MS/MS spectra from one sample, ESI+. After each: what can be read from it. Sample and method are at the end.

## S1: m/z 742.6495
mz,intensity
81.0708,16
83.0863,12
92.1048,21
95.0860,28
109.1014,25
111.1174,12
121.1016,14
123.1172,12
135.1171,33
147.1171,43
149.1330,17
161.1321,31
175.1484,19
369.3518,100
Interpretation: Lipid: CE 24:6 (C51H80O2, [M+NH4]+). Elutes at 216 s. Energy setting: 30.
Assigned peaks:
  81.0708: C6H9+
  83.0863: C6H11+
  95.0860: C7H11+
  109.1014: C8H13+
  111.1174: C8H15+
  121.1016: C9H13+
  123.1172: C9H15+
  135.1171: C10H15+
  147.1171: C11H15+
  149.1330: C11H17+
  175.1484: C13H19+

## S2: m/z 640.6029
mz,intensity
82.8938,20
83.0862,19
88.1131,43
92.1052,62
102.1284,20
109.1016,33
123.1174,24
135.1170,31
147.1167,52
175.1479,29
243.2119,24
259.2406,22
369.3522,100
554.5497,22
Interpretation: The ion is C43H78NO2+. Likely class: Steroids and steroid derivatives. Elutes at 216 s. Energy setting: 30.
Assigned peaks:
  83.0862: C6H11+
  109.1016: C8H13+
  123.1174: C9H15+
  135.1170: C10H15+
  147.1167: C11H15+
  243.2119: C18H27+
  369.3522: C27H45+

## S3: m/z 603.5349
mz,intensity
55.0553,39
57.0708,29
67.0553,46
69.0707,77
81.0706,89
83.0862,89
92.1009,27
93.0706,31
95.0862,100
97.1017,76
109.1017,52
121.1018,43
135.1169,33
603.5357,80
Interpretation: Likely formula C39H72O5 ([M+H-H2O]+, ion C39H71O4+). Likely class: Glycerolipids. Elutes at 217 s. Energy setting: 30.
Assigned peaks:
  55.0553: C4H7+
  57.0708: C4H9+
  67.0553: C5H7+
  69.0707: C5H9+
  81.0706: C6H9+
  83.0862: C6H11+
  93.0706: C7H9+
  95.0862: C7H11+
  97.1017: C7H13+
  109.1017: C8H13+
  121.1018: C9H13+
  135.1169: C10H15+
  603.5357: C39H71O4+ (precursor)

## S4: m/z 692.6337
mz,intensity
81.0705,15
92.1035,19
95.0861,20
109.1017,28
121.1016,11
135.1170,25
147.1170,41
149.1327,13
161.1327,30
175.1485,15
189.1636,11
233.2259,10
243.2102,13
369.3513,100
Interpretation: cholesteryl ester; CE 20:3; C47H78O2; [M+NH4]+. Elutes at 217 s. Energy setting: 30.
Assigned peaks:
  81.0705: C6H9+
  95.0861: C7H11+
  109.1017: C8H13+
  121.1016: C9H13+
  135.1170: C10H15+
  147.1170: C11H15+
  149.1327: C11H17+
  161.1327: C12H17+
  175.1485: C13H19+

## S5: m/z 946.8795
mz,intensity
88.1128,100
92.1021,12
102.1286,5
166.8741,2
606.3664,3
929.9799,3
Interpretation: The ion is C60H116NO6+. Likely class: Glycerolipids. Elutes at 218 s. Energy setting: 30.

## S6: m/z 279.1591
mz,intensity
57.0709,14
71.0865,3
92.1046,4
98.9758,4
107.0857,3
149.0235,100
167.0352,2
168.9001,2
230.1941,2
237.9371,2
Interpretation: The ion is C16H23O4+. Elutes at 218 s. Energy setting: 30.
Assigned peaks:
  57.0709: C4H9+
  149.0235: C8H5O3+

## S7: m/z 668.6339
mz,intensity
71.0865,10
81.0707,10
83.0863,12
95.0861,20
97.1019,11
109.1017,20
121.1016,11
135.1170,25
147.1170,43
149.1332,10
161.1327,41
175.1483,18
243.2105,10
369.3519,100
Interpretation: [M+NH4]+ of CE 18:1, C45H78O2 (rule-based lipid annotation). The chain is known only by its carbons and double bonds. Elutes at 219 s. Energy setting: 30.
Assigned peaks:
  71.0865: C5H11+
  81.0707: C6H9+
  83.0863: C6H11+
  95.0861: C7H11+
  97.1019: C7H13+
  109.1017: C8H13+
  121.1016: C9H13+
  135.1170: C10H15+
  147.1170: C11H15+
  149.1332: C11H17+
  161.1327: C12H17+
  175.1483: C13H19+

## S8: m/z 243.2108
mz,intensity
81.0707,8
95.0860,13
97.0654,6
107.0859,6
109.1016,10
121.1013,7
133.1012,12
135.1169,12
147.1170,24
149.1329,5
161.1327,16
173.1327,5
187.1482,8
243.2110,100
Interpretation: The ion is C18H27+. Elutes at 219 s. Energy setting: 30.
Assigned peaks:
  81.0707: C6H9+
  95.0860: C7H11+
  107.0859: C8H11+
  109.1016: C8H13+
  121.1013: C9H13+
  133.1012: C10H13+
  135.1169: C10H15+
  147.1170: C11H15+
  149.1329: C11H17+
  161.1327: C12H17+
  173.1327: C13H17+
  243.2110: C18H27+ (precursor)

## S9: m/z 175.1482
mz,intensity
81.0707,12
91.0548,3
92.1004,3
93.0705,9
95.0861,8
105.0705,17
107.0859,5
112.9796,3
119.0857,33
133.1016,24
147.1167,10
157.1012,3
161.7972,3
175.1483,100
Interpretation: The ion is C13H19+. Elutes at 219 s. Energy setting: 30.
Assigned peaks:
  81.0707: C6H9+
  91.0548: C7H7+
  93.0705: C7H9+
  95.0861: C7H11+
  105.0705: C8H9+
  107.0859: C8H11+
  119.0857: C9H11+
  133.1016: C10H13+
  147.1167: C11H15+
  175.1483: C13H19+ (precursor)

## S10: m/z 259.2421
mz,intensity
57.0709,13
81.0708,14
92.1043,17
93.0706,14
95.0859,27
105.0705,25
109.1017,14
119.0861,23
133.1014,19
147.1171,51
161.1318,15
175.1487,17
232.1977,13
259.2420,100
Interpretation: The ion is C19H31+. Elutes at 219 s. Energy setting: 30.
Assigned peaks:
  57.0709: C4H9+
  81.0708: C6H9+
  93.0706: C7H9+
  95.0859: C7H11+
  105.0705: C8H9+
  109.1017: C8H13+
  119.0861: C9H11+
  133.1014: C10H13+
  147.1171: C11H15+
  175.1487: C13H19+
  259.2420: C19H31+ (precursor)

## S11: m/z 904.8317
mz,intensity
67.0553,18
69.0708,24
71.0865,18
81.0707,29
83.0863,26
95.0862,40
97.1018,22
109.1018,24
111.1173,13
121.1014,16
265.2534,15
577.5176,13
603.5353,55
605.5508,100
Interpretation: Lipid: TG 54:2 (C57H106O6, [M+NH4]+). Elutes at 220 s. Energy setting: 30.
Assigned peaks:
  67.0553: C5H7+
  69.0708: C5H9+
  71.0865: C5H11+
  81.0707: C6H9+
  83.0863: C6H11+
  95.0862: C7H11+
  97.1018: C7H13+
  109.1018: C8H13+
  111.1173: C8H15+
  121.1014: C9H13+
  265.2534: C18H33O+

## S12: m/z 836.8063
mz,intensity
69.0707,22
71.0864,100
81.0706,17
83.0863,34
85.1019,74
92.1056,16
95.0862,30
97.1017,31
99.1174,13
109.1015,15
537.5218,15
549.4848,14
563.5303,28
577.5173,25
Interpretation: The ion is C53H106NO5+. Elutes at 220 s. Energy setting: 30.
Assigned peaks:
  69.0707: C5H9+
  71.0864: C5H11+
  81.0706: C6H9+
  83.0863: C6H11+
  85.1019: C6H13+
  95.0862: C7H11+
  97.1017: C7H13+
  99.1174: C7H15+
  109.1015: C8H13+

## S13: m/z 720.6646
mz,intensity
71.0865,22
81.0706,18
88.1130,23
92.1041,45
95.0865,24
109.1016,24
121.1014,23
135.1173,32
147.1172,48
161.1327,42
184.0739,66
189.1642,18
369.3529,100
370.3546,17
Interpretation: The ion is best explained as C49H86NO2+. Elutes at 220 s. Energy setting: 30.
Assigned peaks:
  71.0865: C5H11+
  81.0706: C6H9+
  88.1130: C5H14N+
  95.0865: C7H11+
  109.1016: C8H13+
  121.1014: C9H13+
  135.1173: C10H15+
  147.1172: C11H15+
  161.1327: C12H17+
  189.1642: C14H21+
  369.3529: C27H45+

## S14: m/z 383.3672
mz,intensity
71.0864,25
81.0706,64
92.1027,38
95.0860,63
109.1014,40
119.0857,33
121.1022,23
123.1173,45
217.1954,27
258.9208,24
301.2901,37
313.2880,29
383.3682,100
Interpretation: Best ion formula, uncertain: C28H47+. Elutes at 220 s. Energy setting: 30.
Assigned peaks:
  71.0864: C5H11+
  81.0706: C6H9+
  95.0860: C7H11+
  109.1014: C8H13+
  119.0857: C9H11+
  121.1022: C9H13+
  123.1173: C9H15+
  217.1954: C16H25+
  301.2901: C22H37+
  383.3682: C28H47+ (precursor)

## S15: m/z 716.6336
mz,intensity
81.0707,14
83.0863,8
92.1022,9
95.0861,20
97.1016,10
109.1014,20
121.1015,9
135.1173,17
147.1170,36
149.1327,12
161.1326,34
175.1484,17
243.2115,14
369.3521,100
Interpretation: Lipid: CE 22:5 (C49H78O2, [M+NH4]+). Elutes at 221 s. Energy setting: 30.
Assigned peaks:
  81.0707: C6H9+
  83.0863: C6H11+
  95.0861: C7H11+
  97.1016: C7H13+
  109.1014: C8H13+
  121.1015: C9H13+
  135.1173: C10H15+
  147.1170: C11H15+
  149.1327: C11H17+
  161.1326: C12H17+
  175.1484: C13H19+
  243.2115: C18H27+
  369.3521: C27H45+

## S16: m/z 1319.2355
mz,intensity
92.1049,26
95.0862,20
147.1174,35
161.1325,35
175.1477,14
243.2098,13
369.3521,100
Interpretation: Lipid CE 18:1 (C45H78O2, [2M+NH4]+); chains and positions are not fixed. This ion alone may not settle the call. Elutes at 221 s. Energy setting: 30.
Assigned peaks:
  95.0862: C7H11+
  147.1174: C11H15+
  161.1325: C12H17+
  369.3521: C27H45+

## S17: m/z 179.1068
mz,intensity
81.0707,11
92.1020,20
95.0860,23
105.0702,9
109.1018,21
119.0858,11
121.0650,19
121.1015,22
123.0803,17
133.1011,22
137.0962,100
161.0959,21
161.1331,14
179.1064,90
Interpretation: The ion is C11H15O2+. Likely class: Organooxygen compounds. Elutes at 223 s. Energy setting: 30.
Assigned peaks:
  81.0707: C6H9+
  95.0860: C7H11+
  105.0702: C8H9+
  109.1018: C8H13+
  119.0858: C9H11+
  121.0650: C8H9O+
  121.1015: C9H13+
  123.0803: C8H11O+
  133.1011: C10H13+
  137.0962: C9H13O+
  179.1064: C11H15O2+ (precursor)

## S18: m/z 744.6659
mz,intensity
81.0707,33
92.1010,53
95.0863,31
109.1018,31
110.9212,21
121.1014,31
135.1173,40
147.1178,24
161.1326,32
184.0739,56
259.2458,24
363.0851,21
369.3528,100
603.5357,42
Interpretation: CE 24:5, C51H82O2, [M+NH4]+; cholesteryl ester by its class-specific fragments. Elutes at 225 s. Energy setting: 30.
Assigned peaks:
  81.0707: C6H9+
  95.0863: C7H11+
  109.1018: C8H13+
  121.1014: C9H13+
  135.1173: C10H15+
  147.1178: C11H15+
  161.1326: C12H17+
  369.3528: C27H45+

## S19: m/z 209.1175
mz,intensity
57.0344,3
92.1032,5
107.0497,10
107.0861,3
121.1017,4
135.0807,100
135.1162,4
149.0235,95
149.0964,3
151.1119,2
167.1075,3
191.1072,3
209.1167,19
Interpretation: The ion is C12H17O3+. May be an in-source fragment. Elutes at 226 s. Energy setting: 30.
Assigned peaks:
  107.0497: C7H7O+
  135.0807: C9H11O+
  209.1167: C12H17O3+ (precursor)

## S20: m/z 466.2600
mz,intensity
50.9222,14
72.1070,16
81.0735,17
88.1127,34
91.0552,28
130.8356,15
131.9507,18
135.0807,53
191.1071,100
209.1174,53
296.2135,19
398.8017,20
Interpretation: The ion is C28H36NO5+. Elutes at 228 s. Energy setting: 30.
Assigned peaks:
  91.0552: C7H7+
  135.0807: C9H11O+
  191.1071: C12H15O2+

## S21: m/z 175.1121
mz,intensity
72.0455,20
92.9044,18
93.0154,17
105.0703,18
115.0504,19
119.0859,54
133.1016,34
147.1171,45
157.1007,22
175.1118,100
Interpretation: The ion is C12H15O+. Elutes at 230 s. Energy setting: 30.
Assigned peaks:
  105.0703: C8H9+
  119.0859: C9H11+
  133.1016: C10H13+
  147.1171: C11H15+
  175.1118: C12H15O+ (precursor)

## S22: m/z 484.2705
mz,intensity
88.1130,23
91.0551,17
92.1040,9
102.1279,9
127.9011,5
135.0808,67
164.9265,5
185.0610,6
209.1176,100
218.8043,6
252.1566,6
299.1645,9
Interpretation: The ion is C28H38NO6+. Elutes at 233 s. Energy setting: 30.
Assigned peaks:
  91.0551: C7H7+
  135.0808: C9H11O+
  185.0610: C12H9O2+
  209.1176: C12H17O3+

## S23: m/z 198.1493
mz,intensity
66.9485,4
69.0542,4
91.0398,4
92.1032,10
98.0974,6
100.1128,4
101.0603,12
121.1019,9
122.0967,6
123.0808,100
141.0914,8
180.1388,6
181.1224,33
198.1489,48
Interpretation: The ion is C11H20NO2+. Elutes at 233 s. Energy setting: 30.
Assigned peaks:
  98.0974: C6H12N+
  100.1128: C6H14N+
  101.0603: C5H9O2+
  121.1019: C9H13+
  122.0967: C8H12N+
  123.0808: C8H11O+
  141.0914: C8H13O2+
  180.1388: C11H18NO+
  181.1224: C11H17O2+
  198.1489: C11H20NO2+ (precursor)

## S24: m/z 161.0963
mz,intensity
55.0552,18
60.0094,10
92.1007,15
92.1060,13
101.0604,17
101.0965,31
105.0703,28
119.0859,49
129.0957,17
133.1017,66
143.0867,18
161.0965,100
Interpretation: The ion is C11H13O+. Elutes at 241 s. Energy setting: 30.
Assigned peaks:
  55.0552: C4H7+
  105.0703: C8H9+
  119.0859: C9H11+
  133.1017: C10H13+
  143.0867: C11H11+
  161.0965: C11H13O+ (precursor)

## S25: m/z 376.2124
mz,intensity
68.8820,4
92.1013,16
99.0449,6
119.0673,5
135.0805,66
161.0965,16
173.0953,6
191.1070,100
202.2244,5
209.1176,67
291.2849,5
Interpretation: Level 2: Bisphenol A (2,3-dihydroxypropyl) glycidyl ether | C21H26O5 | [M+NH4]+ | CC(C)(c1ccc(OCC(O)CO)cc1)c1ccc(OCC2CO2)cc1. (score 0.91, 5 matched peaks). Elutes at 261 s. Energy setting: 30.
Assigned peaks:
  135.0805: C9H11O+
  161.0965: C11H13O+
  191.1070: C12H15O2+ from *C(C)(C)c1ccc(OCC2CO2)cc1
  209.1176: C12H17O3+ from *C(C)(C)c1ccc(OCC(O)CO)cc1

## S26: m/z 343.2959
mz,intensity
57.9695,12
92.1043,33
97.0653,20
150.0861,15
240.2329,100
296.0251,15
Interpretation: The ion is C19H39N2O3+. Elutes at 267 s. Energy setting: 30.
Assigned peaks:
  97.0653: C6H9O+
  240.2329: C15H30NO+

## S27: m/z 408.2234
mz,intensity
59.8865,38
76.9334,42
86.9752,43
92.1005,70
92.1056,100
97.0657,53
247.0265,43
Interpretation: No annotation. Elutes at 269 s. Energy setting: 30.

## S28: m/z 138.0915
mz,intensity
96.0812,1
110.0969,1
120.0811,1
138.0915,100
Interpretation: The ion is C8H12NO+. Elutes at 269 s. Energy setting: 30.
Structure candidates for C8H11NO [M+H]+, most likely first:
  0.18 1,2,3,4,5,6-hexahydro-7H-cyclopenta[b]pyridin-7-one, O=C1CCC2=C1NCCC2
  0.82 none of these
Assigned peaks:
  96.0812: C6H10N+
  110.0969: C7H12N+
  120.0811: C8H10N+
  138.0915: C8H12NO+ (precursor)

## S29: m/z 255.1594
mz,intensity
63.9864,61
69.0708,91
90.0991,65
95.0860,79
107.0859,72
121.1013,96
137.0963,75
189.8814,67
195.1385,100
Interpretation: The ion is C14H23O4+. Elutes at 270 s. Energy setting: 30.
Structure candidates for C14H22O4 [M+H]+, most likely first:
  0.09 CCC1(C(C)C)OC(=O)C(=C(C)OC(C)=O)C1C
  0.04 10-acetyloxy-4,8-dimethyldeca-3,8-dienoic acid, CC(=O)OCC=C(C)CCCC(C)=CCC(=O)O
  0.04 CC(=O)OC1(C)CCC(C2(C)CCC(=O)O2)C1C (in silico)
  0.83 none of these
Assigned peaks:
  69.0708: C5H9+
  95.0860: C7H11+
  107.0859: C8H11+
  121.1013: C9H13+
  137.0963: C9H13O+
  195.1385: C12H19O2+

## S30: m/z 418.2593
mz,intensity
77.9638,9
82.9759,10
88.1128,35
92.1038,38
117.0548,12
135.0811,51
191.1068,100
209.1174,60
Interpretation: The ion is C24H36NO5+. Elutes at 271 s. Energy setting: 30.
Assigned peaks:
  117.0548: C5H9O3+
  135.0811: C9H11O+
  191.1068: C12H15O2+

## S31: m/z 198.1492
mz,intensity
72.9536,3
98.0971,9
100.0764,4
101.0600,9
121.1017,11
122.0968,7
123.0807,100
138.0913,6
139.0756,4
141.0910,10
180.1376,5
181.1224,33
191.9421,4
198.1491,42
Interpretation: The ion is C11H20NO2+. Elutes at 279 s. Energy setting: 30.
Assigned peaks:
  98.0971: C6H12N+
  100.0764: C5H10NO+
  101.0600: C5H9O2+
  121.1017: C9H13+
  122.0968: C8H12N+
  123.0807: C8H11O+
  138.0913: C8H12NO+
  141.0910: C8H13O2+
  181.1224: C11H17O2+
  198.1491: C11H20NO2+ (precursor)

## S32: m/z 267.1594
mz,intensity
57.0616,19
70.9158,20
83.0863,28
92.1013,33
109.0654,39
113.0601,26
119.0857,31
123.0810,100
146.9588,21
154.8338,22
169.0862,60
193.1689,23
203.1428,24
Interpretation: The ion is C15H23O4+. Elutes at 279 s. Energy setting: 30.
Assigned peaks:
  83.0863: C6H11+
  109.0654: C7H9O+
  113.0601: C6H9O2+
  119.0857: C9H11+
  123.0810: C8H11O+
  169.0862: C9H13O3+

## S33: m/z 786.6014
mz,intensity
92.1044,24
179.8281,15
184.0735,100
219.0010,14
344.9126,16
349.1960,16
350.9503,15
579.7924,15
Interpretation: PC 36:2, C44H84NO8P, [M+H]+; phosphatidylcholine by its class-specific fragments. Only the total of carbons and double bonds is known. Elutes at 291 s. Energy setting: 30.
Assigned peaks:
  184.0735: C5H15NO4P+

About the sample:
Sample origin: Homo sapiens
Acquired on: Thermo Q Exactive Orbitrap
Material: melanoma cells
Extract: methanol
Strain: A375
Method: positive ion mode, C18 reversed phase
This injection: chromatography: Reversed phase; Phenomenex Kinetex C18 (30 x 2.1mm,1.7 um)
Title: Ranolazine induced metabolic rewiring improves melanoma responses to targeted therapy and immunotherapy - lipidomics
